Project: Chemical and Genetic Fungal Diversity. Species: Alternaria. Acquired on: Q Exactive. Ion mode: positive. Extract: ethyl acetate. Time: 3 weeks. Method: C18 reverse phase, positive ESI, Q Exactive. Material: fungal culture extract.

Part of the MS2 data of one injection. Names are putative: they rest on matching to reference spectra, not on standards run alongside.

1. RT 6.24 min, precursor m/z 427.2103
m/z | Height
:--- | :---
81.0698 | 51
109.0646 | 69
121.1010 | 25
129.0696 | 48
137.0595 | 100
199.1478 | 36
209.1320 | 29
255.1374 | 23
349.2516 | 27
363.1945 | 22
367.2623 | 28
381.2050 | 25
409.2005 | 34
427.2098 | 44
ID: Tentative composition C25H31O6+. Confidence 0.63.
Fragment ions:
- m/z 81.0698 C6H9+
- m/z 109.0646 C7H9O+
- m/z 121.1010 C9H13+
- m/z 129.0696 C10H9+
- m/z 137.0595 C8H9O2+
- m/z 199.1478 C15H19+
- m/z 209.1320 C16H17+
- m/z 255.1374 C17H19O2+
- m/z 363.1945 C24H27O3+
- m/z 381.2050 C24H29O4+
- m/z 409.2005 C25H29O5+
- m/z 427.2098 precursor

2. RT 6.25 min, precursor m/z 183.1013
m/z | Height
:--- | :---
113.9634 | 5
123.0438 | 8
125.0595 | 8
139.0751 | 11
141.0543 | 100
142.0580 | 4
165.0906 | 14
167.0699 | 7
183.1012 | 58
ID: Likely formula C10H14O3 ([M+H]+, ion C10H15O3+). Confidence 0.90.
Fragment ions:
- m/z 123.0438 C7H7O2+
- m/z 125.0595 C7H9O2+
- m/z 139.0751 C8H11O2+
- m/z 141.0543 C7H9O3+
- m/z 165.0906 C10H13O2+
- m/z 167.0699 C9H11O3+
- m/z 183.1012 precursor

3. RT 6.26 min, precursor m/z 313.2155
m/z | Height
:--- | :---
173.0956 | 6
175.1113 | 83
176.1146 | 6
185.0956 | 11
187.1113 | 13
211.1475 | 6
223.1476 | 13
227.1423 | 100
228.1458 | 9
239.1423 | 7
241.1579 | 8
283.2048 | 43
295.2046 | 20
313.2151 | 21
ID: Composition C21H29O2+; not identified further. Confidence 1.00.
Fragment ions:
- m/z 173.0956 C12H13O+
- m/z 175.1113 C12H15O+
- m/z 185.0956 C13H13O+
- m/z 187.1113 C13H15O+
- m/z 211.1475 C16H19+
- m/z 223.1476 C17H19+
- m/z 227.1423 C16H19O+
- m/z 239.1423 C17H19O+
- m/z 241.1579 C17H21O+
- m/z 283.2048 C20H27O+
- m/z 295.2046 C21H27O+
- m/z 313.2151 precursor

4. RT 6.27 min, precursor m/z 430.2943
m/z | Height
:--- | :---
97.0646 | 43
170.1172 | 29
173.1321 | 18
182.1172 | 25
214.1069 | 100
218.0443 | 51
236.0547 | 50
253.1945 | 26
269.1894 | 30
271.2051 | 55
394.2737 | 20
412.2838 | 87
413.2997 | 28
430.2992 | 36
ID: Composition C26H40NO4+; not identified further. Confidence 1.00.
Fragment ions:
- m/z 97.0646 C6H9O+
- m/z 170.1172 C9H16NO2+
- m/z 173.1321 C13H17+
- m/z 182.1172 C10H16NO2+
- m/z 214.1069 C10H16NO4+
- m/z 218.0443 C11H8NO4+
- m/z 253.1945 C19H25+
- m/z 269.1894 C19H25O+
- m/z 271.2051 C19H27O+
- m/z 394.2737 C26H36NO2+
- m/z 412.2838 C26H38NO3+
- m/z 430.2992 precursor

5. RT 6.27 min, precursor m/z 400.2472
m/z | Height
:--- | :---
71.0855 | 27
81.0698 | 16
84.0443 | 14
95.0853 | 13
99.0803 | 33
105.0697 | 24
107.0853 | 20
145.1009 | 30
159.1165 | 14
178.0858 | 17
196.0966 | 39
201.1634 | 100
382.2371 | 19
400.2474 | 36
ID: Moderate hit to Altersetin, CC=CC=CC1C=CC2CC(C)CCC2C1(C)C(O)=C1C(=O)C(C(C)O)N=C1O; C24H33NO4 as [M+H]+. The formula is firmer than the structure. The isomer CC=CC=CC1C=CC2CC(C)CCC2C1(C)C(=O)c1c(O)[nH]c(C(C)O)c1O fits about as well. Belongs to Organoheterocyclic compounds > Pyrrolines.
Fragment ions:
- m/z 81.0698 C6H9+
- m/z 84.0443 C4H6NO+
- m/z 95.0853 C7H11+
- m/z 105.0697 C8H9+
- m/z 107.0853 C8H11+
- m/z 145.1009 C11H13+
- m/z 159.1165 C12H15+
- m/z 178.0858 C10H12NO2+
- m/z 196.0966 C10H14NO3+
- m/z 201.1634 C15H21+
- m/z 382.2371 C24H32NO3+
- m/z 400.2474 precursor

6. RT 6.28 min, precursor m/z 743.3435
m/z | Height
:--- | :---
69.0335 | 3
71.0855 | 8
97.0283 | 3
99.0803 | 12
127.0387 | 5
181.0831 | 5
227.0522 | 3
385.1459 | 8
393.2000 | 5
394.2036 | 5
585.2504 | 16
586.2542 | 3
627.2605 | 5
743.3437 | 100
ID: Likely formula C34H56O16 ([M+Na]+, ion C34H56NaO16+). Class: Saccharolipids. Confidence 0.92.
Fragment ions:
- m/z 69.0335 C4H5O+
- m/z 71.0855 C5H11+
- m/z 97.0283 C5H5O2+
- m/z 99.0803 C6H11O+
- m/z 127.0387 C6H7O3+
- m/z 181.0831 C8H14NaO3+
- m/z 227.0522 C8H12NaO6+
- m/z 385.1459 C16H26NaO9+
- m/z 585.2504 C26H42NaO13+
- m/z 627.2605 C28H44NaO14+
- m/z 743.3437 precursor

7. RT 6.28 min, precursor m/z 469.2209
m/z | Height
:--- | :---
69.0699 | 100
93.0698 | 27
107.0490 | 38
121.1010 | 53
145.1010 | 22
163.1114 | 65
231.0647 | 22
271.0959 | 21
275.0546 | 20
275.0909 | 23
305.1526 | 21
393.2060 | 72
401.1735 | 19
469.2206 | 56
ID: Composition C27H33O7+; not identified further. Confidence 0.93.
Fragment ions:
- m/z 69.0699 C5H9+
- m/z 93.0698 C7H9+
- m/z 107.0490 C7H7O+
- m/z 121.1010 C9H13+
- m/z 145.1010 C11H13+
- m/z 163.1114 C11H15O+
- m/z 231.0647 C13H11O4+
- m/z 271.0959 C16H15O4+
- m/z 275.0546 C14H11O6+
- m/z 275.0909 C15H15O5+
- m/z 305.1526 C21H21O2+
- m/z 393.2060 C25H29O4+
- m/z 401.1735 C26H25O4+
- m/z 469.2206 precursor

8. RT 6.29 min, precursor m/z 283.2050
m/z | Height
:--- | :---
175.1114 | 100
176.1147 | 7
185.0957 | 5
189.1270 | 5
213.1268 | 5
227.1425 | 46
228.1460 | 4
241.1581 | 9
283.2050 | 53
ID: Composition C20H27O+; not identified further. Confidence 1.00.
Fragment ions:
- m/z 175.1114 C12H15O+
- m/z 185.0957 C13H13O+
- m/z 189.1270 C13H17O+
- m/z 213.1268 C15H17O+
- m/z 227.1425 C16H19O+
- m/z 241.1581 C17H21O+
- m/z 283.2050 precursor

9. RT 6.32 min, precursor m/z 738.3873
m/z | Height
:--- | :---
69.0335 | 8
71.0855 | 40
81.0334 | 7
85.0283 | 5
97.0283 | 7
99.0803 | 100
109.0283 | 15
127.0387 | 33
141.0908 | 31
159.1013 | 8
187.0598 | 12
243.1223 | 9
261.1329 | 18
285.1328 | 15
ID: Likely formula C34H56O16 ([M+NH4]+, ion C34H60NO16+). Class: Saccharolipids. Confidence 0.96.
Fragment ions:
- m/z 69.0335 C4H5O+
- m/z 71.0855 C5H11+
- m/z 81.0334 C5H5O+
- m/z 85.0283 C4H5O2+
- m/z 97.0283 C5H5O2+
- m/z 99.0803 C6H11O+
- m/z 109.0283 C6H5O2+
- m/z 127.0387 C6H7O3+
- m/z 141.0908 C8H13O2+
- m/z 159.1013 C8H15O3+
- m/z 187.0598 C8H11O5+
- m/z 243.1223 C12H19O5+
- m/z 261.1329 C12H21O6+
- m/z 285.1328 C14H21O6+

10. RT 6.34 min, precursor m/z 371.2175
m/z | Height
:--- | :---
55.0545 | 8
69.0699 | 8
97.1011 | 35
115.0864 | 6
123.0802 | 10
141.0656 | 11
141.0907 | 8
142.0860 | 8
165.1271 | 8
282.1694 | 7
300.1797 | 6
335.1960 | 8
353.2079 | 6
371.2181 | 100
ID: The ion is best explained as C18H31N2O6+.
Fragment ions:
- m/z 55.0545 C4H7+
- m/z 69.0699 C5H9+
- m/z 97.1011 C7H13+
- m/z 115.0864 C5H11N2O+
- m/z 123.0802 C8H11O+
- m/z 141.0656 C6H9N2O2+
- m/z 141.0907 C8H13O2+
- m/z 142.0860 C7H12NO2+
- m/z 165.1271 C11H17O+
- m/z 282.1694 C15H24NO4+
- m/z 300.1797 C15H26NO5+
- m/z 335.1960 C18H27N2O4+
- m/z 371.2181 precursor

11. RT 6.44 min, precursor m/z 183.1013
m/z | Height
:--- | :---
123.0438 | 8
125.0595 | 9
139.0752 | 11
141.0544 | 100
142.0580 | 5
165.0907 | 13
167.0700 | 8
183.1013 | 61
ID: Composition C10H15O3+; not identified further. Confidence 1.00.
Fragment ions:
- m/z 123.0438 C7H7O2+
- m/z 125.0595 C7H9O2+
- m/z 139.0752 C8H11O2+
- m/z 141.0544 C7H9O3+
- m/z 165.0907 C10H13O2+
- m/z 167.0700 C9H11O3+
- m/z 183.1013 precursor

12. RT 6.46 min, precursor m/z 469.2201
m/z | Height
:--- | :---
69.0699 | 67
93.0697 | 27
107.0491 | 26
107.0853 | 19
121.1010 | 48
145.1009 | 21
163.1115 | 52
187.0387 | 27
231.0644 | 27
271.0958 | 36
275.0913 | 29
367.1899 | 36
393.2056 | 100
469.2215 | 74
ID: Composition C27H33O7+; not identified further. Confidence 0.93.
Fragment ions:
- m/z 69.0699 C5H9+
- m/z 93.0697 C7H9+
- m/z 107.0491 C7H7O+
- m/z 107.0853 C8H11+
- m/z 121.1010 C9H13+
- m/z 145.1009 C11H13+
- m/z 163.1115 C11H15O+
- m/z 187.0387 C11H7O3+
- m/z 231.0644 C13H11O4+
- m/z 271.0958 C16H15O4+
- m/z 275.0913 C15H15O5+
- m/z 367.1899 C23H27O4+
- m/z 393.2056 C25H29O4+
- m/z 469.2215 precursor

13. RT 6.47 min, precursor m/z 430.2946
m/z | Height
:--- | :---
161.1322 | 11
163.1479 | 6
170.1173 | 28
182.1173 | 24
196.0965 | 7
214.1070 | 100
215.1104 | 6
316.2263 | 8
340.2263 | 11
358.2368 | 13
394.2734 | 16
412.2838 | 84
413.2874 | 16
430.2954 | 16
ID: [M+H]+ of C26H39NO4; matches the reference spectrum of CCC(C)c1c(O)c(C(=O)C2C3C(C)CC(C)CC3C=CC2C2(C)OC2C)c(O)n1C.
Fragment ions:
- m/z 161.1322 C12H17+
- m/z 163.1479 C12H19+
- m/z 170.1173 C9H16NO2+ (*c1c(O)c(C(C)CC)n(C)c1O)
- m/z 182.1173 C10H16NO2+
- m/z 196.0965 C10H14NO3+ (*C(=O)c1c(O)c(C(C)CC)n(C)c1O)
- m/z 214.1070 C10H16NO4+
- m/z 316.2263 C20H30NO2+
- m/z 340.2263 C22H30NO2+
- m/z 358.2368 C22H32NO3+ (*C1C=CC2CC(C)CC(C)C2C1C(=O)c1c(O)c(C(C)CC)n(C)c1O)
- m/z 394.2734 C26H36NO2+
- m/z 412.2838 C26H38NO3+
- m/z 430.2954 precursor

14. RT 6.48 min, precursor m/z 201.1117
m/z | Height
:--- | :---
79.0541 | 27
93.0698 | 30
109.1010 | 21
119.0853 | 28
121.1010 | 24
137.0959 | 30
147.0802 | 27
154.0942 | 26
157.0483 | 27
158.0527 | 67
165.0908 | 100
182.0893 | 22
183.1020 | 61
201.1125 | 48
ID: Likely formula C10H16O4 ([M+H]+, ion C10H17O4+). Confidence 0.95.
Fragment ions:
- m/z 79.0541 C6H7+
- m/z 93.0698 C7H9+
- m/z 109.1010 C8H13+
- m/z 119.0853 C9H11+
- m/z 121.1010 C9H13+
- m/z 137.0959 C9H13O+
- m/z 147.0802 C10H11O+
- m/z 157.0483 C7H9O4+
- m/z 165.0908 C10H13O2+
- m/z 183.1020 C10H15O3+
- m/z 201.1125 precursor

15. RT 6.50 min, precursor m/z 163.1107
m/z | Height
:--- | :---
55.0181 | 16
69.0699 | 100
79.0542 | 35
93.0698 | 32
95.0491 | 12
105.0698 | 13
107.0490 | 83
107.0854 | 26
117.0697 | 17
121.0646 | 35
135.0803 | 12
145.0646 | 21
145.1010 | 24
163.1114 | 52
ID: Composition C11H15O+; not identified further. Confidence 0.99.
Fragment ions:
- m/z 55.0181 C3H3O+
- m/z 69.0699 C5H9+
- m/z 79.0542 C6H7+
- m/z 93.0698 C7H9+
- m/z 95.0491 C6H7O+
- m/z 105.0698 C8H9+
- m/z 107.0490 C7H7O+
- m/z 107.0854 C8H11+
- m/z 117.0697 C9H9+
- m/z 121.0646 C8H9O+
- m/z 135.0803 C9H11O+
- m/z 145.1010 C11H13+
- m/z 163.1114 precursor

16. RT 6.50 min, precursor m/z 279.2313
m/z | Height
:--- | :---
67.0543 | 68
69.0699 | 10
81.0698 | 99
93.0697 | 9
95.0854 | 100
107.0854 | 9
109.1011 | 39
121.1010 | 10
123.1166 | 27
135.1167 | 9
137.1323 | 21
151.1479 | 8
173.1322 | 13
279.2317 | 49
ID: Composition C18H31O2+; not identified further. Class: Fatty Acyls. Confidence 1.00.
Fragment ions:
- m/z 67.0543 C5H7+
- m/z 69.0699 C5H9+
- m/z 81.0698 C6H9+
- m/z 93.0697 C7H9+
- m/z 95.0854 C7H11+
- m/z 107.0854 C8H11+
- m/z 109.1011 C8H13+
- m/z 121.1010 C9H13+
- m/z 123.1166 C9H15+
- m/z 135.1167 C10H15+
- m/z 137.1323 C10H17+
- m/z 151.1479 C11H19+
- m/z 279.2317 precursor

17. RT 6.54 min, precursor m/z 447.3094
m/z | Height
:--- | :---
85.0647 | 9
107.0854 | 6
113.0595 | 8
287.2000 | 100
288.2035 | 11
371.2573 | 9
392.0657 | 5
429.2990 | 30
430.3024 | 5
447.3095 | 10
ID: Composition C27H43O5+; not identified further. Confidence 1.00.
Fragment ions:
- m/z 85.0647 C5H9O+
- m/z 107.0854 C8H11+
- m/z 113.0595 C6H9O2+
- m/z 287.2000 C19H27O2+
- m/z 371.2573 C24H35O3+
- m/z 429.2990 C27H41O4+
- m/z 447.3095 precursor

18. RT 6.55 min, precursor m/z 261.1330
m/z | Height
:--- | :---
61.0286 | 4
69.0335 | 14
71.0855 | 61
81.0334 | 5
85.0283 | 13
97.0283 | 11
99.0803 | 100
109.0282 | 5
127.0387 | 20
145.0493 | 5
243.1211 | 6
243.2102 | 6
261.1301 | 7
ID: Composition C12H21O6+; not identified further. Confidence 1.00.
Fragment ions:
- m/z 61.0286 C2H5O2+
- m/z 69.0335 C4H5O+
- m/z 71.0855 C5H11+
- m/z 81.0334 C5H5O+
- m/z 85.0283 C4H5O2+
- m/z 97.0283 C5H5O2+
- m/z 99.0803 C6H11O+
- m/z 109.0282 C6H5O2+
- m/z 127.0387 C6H7O3+
- m/z 145.0493 C6H9O4+
- m/z 261.1301 precursor

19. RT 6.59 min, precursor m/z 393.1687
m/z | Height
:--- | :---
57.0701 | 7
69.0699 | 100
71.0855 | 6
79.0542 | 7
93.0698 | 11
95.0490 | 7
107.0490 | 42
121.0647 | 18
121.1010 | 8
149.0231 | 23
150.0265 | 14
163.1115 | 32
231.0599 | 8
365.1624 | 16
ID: Composition C24H25O5+; not identified further. Confidence 0.99.
Fragment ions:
- m/z 57.0701 C4H9+
- m/z 69.0699 C5H9+
- m/z 71.0855 C5H11+
- m/z 79.0542 C6H7+
- m/z 93.0698 C7H9+
- m/z 95.0490 C6H7O+
- m/z 107.0490 C7H7O+
- m/z 121.0647 C8H9O+
- m/z 121.1010 C9H13+
- m/z 149.0231 C8H5O3+
- m/z 163.1115 C11H15O+

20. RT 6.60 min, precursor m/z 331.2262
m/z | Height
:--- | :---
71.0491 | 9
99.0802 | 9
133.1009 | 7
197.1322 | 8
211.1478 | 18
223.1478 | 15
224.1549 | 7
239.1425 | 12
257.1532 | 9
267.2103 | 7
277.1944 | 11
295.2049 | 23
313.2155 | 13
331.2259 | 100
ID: Likely formula C21H30O3 ([M+H]+, ion C21H31O3+). Confidence 0.80.
Fragment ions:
- m/z 71.0491 C4H7O+
- m/z 99.0802 C6H11O+
- m/z 133.1009 C10H13+
- m/z 197.1322 C15H17+
- m/z 211.1478 C16H19+
- m/z 224.1549 C17H20+•
- m/z 257.1532 C17H21O2+
- m/z 267.2103 C20H27+
- m/z 277.1944 C21H25+
- m/z 295.2049 C21H27O+
- m/z 313.2155 C21H29O2+
- m/z 331.2259 precursor

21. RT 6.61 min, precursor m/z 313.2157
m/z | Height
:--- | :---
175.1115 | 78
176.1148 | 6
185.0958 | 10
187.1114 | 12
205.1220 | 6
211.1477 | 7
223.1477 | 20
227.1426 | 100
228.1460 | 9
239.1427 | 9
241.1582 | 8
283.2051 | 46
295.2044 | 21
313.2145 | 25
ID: Composition C21H29O2+; not identified further. Confidence 1.00.
Fragment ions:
- m/z 175.1115 C12H15O+
- m/z 185.0958 C13H13O+
- m/z 187.1114 C13H15O+
- m/z 205.1220 C13H17O2+
- m/z 211.1477 C16H19+
- m/z 223.1477 C17H19+
- m/z 227.1426 C16H19O+
- m/z 239.1427 C17H19O+
- m/z 241.1582 C17H21O+
- m/z 283.2051 C20H27O+
- m/z 295.2044 C21H27O+
- m/z 313.2145 precursor

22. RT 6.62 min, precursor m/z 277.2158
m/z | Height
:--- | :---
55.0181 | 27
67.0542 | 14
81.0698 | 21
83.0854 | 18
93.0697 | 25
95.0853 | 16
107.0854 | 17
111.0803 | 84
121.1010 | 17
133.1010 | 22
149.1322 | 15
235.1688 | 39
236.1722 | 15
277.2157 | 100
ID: Composition C18H29O2+; not identified further. Confidence 1.00.
Fragment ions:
- m/z 55.0181 C3H3O+
- m/z 67.0542 C5H7+
- m/z 81.0698 C6H9+
- m/z 83.0854 C6H11+
- m/z 93.0697 C7H9+
- m/z 95.0853 C7H11+
- m/z 107.0854 C8H11+
- m/z 111.0803 C7H11O+
- m/z 121.1010 C9H13+
- m/z 133.1010 C10H13+
- m/z 149.1322 C11H17+
- m/z 235.1688 C15H23O2+
- m/z 277.2157 precursor

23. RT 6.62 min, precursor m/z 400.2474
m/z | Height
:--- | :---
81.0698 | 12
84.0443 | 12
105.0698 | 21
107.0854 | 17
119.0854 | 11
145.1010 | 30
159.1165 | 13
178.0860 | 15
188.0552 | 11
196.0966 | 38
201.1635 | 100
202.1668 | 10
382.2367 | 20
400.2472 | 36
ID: [M+H]+, C24H33NO4, CC=CC=CC1C=CC2CC(C)CCC2C1(C)C(O)=C1C(=O)C(C(C)O)N=C1O, Altersetin [level 2] Ambiguous: CC=CC=CC1C=CC2CC(C)CCC2C1(C)C(=O)c1c(O)[nH]c(C(C)O)c1O fits too. (Organoheterocyclic compounds / Pyrrolines).
Fragment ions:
- m/z 81.0698 C6H9+
- m/z 84.0443 C4H6NO+
- m/z 105.0698 C8H9+
- m/z 107.0854 C8H11+
- m/z 119.0854 C9H11+
- m/z 145.1010 C11H13+
- m/z 159.1165 C12H15+
- m/z 178.0860 C10H12NO2+
- m/z 196.0966 C10H14NO3+
- m/z 201.1635 C15H21+
- m/z 382.2367 C24H32NO3+
- m/z 400.2472 precursor

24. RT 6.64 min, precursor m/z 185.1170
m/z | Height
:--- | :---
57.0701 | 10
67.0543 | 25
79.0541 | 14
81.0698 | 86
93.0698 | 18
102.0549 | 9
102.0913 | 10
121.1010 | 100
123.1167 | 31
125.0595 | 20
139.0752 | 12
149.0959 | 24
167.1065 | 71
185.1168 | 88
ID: Likely formula C10H16O3 ([M+H]+, ion C10H17O3+). Confidence 0.94.
Fragment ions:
- m/z 57.0701 C4H9+
- m/z 67.0543 C5H7+
- m/z 79.0541 C6H7+
- m/z 81.0698 C6H9+
- m/z 93.0698 C7H9+
- m/z 121.1010 C9H13+
- m/z 123.1167 C9H15+
- m/z 125.0595 C7H9O2+
- m/z 139.0752 C8H11O2+
- m/z 149.0959 C10H13O+
- m/z 167.1065 C10H15O2+
- m/z 185.1168 precursor

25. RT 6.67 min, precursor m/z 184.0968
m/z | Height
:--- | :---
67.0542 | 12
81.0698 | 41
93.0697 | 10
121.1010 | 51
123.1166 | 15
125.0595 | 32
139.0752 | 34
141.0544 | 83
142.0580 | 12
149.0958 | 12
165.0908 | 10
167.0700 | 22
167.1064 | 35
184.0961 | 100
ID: Composition C9H14NO3+; not identified further. Confidence 0.91.
Fragment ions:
- m/z 67.0542 C5H7+
- m/z 81.0698 C6H9+
- m/z 93.0697 C7H9+
- m/z 125.0595 C7H9O2+
- m/z 139.0752 C8H11O2+
- m/z 141.0544 C7H9O3+
- m/z 167.0700 C9H11O3+
- m/z 184.0961 precursor

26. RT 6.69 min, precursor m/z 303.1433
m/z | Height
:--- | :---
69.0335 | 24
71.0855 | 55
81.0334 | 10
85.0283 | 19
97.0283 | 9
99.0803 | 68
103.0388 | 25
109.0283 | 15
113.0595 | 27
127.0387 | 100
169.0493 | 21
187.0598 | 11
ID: Composition C14H23O7+; not identified further. Confidence 0.99.
Fragment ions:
- m/z 69.0335 C4H5O+
- m/z 71.0855 C5H11+
- m/z 81.0334 C5H5O+
- m/z 85.0283 C4H5O2+
- m/z 97.0283 C5H5O2+
- m/z 99.0803 C6H11O+
- m/z 103.0388 C4H7O3+
- m/z 109.0283 C6H5O2+
- m/z 113.0595 C6H9O2+
- m/z 127.0387 C6H7O3+
- m/z 169.0493 C8H9O4+
- m/z 187.0598 C8H11O5+

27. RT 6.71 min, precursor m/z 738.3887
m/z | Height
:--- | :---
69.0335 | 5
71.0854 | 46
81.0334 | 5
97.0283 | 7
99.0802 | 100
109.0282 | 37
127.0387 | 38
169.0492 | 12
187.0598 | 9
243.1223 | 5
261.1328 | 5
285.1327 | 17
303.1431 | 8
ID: Likely formula C34H56O16 ([M+NH4]+, ion C34H60NO16+). Class: Saccharolipids. Confidence 0.99.
Fragment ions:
- m/z 69.0335 C4H5O+
- m/z 71.0854 C5H11+
- m/z 81.0334 C5H5O+
- m/z 97.0283 C5H5O2+
- m/z 99.0802 C6H11O+
- m/z 109.0282 C6H5O2+
- m/z 127.0387 C6H7O3+
- m/z 169.0492 C8H9O4+
- m/z 187.0598 C8H11O5+
- m/z 243.1223 C12H19O5+
- m/z 261.1328 C12H21O6+
- m/z 285.1327 C14H21O6+
- m/z 303.1431 C14H23O7+

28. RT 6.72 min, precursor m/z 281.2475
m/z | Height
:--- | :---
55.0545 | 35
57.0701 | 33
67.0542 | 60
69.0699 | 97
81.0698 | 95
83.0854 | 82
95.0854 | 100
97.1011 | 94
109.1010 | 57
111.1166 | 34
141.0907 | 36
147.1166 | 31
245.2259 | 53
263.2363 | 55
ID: Composition C18H33O2+; not identified further. Class: Fatty Acyls. Confidence 1.00.
Fragment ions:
- m/z 55.0545 C4H7+
- m/z 57.0701 C4H9+
- m/z 67.0542 C5H7+
- m/z 69.0699 C5H9+
- m/z 81.0698 C6H9+
- m/z 83.0854 C6H11+
- m/z 95.0854 C7H11+
- m/z 97.1011 C7H13+
- m/z 109.1010 C8H13+
- m/z 111.1166 C8H15+
- m/z 141.0907 C8H13O2+
- m/z 147.1166 C11H15+
- m/z 245.2259 C18H29+
- m/z 263.2363 C18H31O+

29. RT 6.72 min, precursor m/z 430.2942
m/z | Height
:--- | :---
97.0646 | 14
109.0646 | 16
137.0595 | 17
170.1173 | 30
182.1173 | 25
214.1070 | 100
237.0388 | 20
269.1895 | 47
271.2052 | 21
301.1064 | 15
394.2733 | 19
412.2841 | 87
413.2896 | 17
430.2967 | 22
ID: Composition C26H40NO4+; not identified further. Class: Organooxygen compounds. Confidence 1.00.
Fragment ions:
- m/z 97.0646 C6H9O+
- m/z 109.0646 C7H9O+
- m/z 137.0595 C8H9O2+
- m/z 170.1173 C9H16NO2+
- m/z 182.1173 C10H16NO2+
- m/z 214.1070 C10H16NO4+
- m/z 269.1895 C19H25O+
- m/z 271.2052 C19H27O+
- m/z 394.2733 C26H36NO2+
- m/z 412.2841 C26H38NO3+
- m/z 430.2967 precursor

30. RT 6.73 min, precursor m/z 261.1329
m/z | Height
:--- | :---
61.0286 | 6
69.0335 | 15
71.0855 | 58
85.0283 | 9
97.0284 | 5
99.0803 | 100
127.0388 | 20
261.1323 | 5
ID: Composition C12H21O6+; not identified further. Confidence 1.00.
Fragment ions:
- m/z 61.0286 C2H5O2+
- m/z 69.0335 C4H5O+
- m/z 71.0855 C5H11+
- m/z 85.0283 C4H5O2+
- m/z 97.0284 C5H5O2+
- m/z 99.0803 C6H11O+
- m/z 127.0388 C6H7O3+
- m/z 261.1323 precursor

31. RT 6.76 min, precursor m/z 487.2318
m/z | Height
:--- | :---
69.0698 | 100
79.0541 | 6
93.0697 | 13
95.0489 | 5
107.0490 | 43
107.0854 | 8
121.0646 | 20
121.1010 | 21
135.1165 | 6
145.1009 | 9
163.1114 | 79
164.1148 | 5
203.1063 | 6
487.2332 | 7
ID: Tentative composition C27H35O8+. Confidence 0.79.
Fragment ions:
- m/z 69.0698 C5H9+
- m/z 79.0541 C6H7+
- m/z 93.0697 C7H9+
- m/z 95.0489 C6H7O+
- m/z 107.0490 C7H7O+
- m/z 107.0854 C8H11+
- m/z 121.0646 C8H9O+
- m/z 121.1010 C9H13+
- m/z 135.1165 C10H15+
- m/z 145.1009 C11H13+
- m/z 163.1114 C11H15O+
- m/z 203.1063 C13H15O2+
- m/z 487.2332 precursor

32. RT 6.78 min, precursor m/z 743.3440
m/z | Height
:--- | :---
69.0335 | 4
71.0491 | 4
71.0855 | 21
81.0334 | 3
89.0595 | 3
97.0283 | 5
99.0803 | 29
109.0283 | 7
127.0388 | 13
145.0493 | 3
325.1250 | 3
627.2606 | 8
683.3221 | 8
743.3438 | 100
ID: Likely formula C34H56O16 ([M+Na]+, ion C34H56NaO16+). Class: Saccharolipids. Confidence 0.91.
Fragment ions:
- m/z 69.0335 C4H5O+
- m/z 71.0491 C4H7O+
- m/z 71.0855 C5H11+
- m/z 81.0334 C5H5O+
- m/z 89.0595 C4H9O2+
- m/z 97.0283 C5H5O2+
- m/z 99.0803 C6H11O+
- m/z 109.0283 C6H5O2+
- m/z 127.0388 C6H7O3+
- m/z 145.0493 C6H9O4+
- m/z 325.1250 C14H22NaO7+
- m/z 627.2606 C28H44NaO14+
- m/z 683.3221 C32H52NaO14+
- m/z 743.3438 precursor

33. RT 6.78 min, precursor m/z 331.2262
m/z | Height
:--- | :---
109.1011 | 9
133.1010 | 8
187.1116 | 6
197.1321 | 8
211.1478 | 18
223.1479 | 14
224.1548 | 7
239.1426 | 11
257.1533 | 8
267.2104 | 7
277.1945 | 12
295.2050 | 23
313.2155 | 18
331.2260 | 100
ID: Likely formula C21H30O3 ([M+H]+, ion C21H31O3+). Confidence 0.80.
Fragment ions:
- m/z 109.1011 C8H13+
- m/z 133.1010 C10H13+
- m/z 187.1116 C13H15O+
- m/z 197.1321 C15H17+
- m/z 211.1478 C16H19+
- m/z 224.1548 C17H20+•
- m/z 257.1533 C17H21O2+
- m/z 267.2104 C20H27+
- m/z 277.1945 C21H25+
- m/z 295.2050 C21H27O+
- m/z 313.2155 C21H29O2+
- m/z 331.2260 precursor
